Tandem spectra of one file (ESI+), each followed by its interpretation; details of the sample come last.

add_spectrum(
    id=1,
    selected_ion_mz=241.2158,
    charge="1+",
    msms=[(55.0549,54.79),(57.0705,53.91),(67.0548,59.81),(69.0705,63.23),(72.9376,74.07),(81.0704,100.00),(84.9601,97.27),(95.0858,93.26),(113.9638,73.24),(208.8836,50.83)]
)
Likely formula C15H28O2 ([M+H]+, ion C15H29O2+). Elutes at 6.1 min.
Peaks: 95.0858 C7H11+; 81.0704 C6H9+; 69.0705 C5H9+; 67.0548 C5H7+; 57.0705 C4H9+; 55.0549 C4H7+

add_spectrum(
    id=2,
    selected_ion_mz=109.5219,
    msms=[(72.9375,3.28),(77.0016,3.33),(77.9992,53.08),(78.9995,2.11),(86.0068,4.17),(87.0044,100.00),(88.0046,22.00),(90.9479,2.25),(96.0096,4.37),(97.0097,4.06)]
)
Not annotated. Elutes at 6.2 min.

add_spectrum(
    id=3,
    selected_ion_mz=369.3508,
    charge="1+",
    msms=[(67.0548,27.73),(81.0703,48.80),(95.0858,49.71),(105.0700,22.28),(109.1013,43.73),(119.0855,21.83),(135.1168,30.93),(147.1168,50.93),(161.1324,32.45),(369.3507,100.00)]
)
Composition C27H45+; not identified further. Elutes at 6.2 min.
Peaks: 369.3507 C27H45+ precursor; 161.1324 C12H17+; 147.1168 C11H15+; 135.1168 C10H15+; 119.0855 C9H11+; 109.1013 C8H13+; 105.0700 C8H9+; 95.0858 C7H11+; 81.0703 C6H9+; 67.0548 C5H7+

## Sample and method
Species: Mus musculus
Instrument: Q Exactive
Material: heart slices
Extract: dichloromethane-methanol (3:1)
Method: C8 column, positive mode, Q Exactive
Title: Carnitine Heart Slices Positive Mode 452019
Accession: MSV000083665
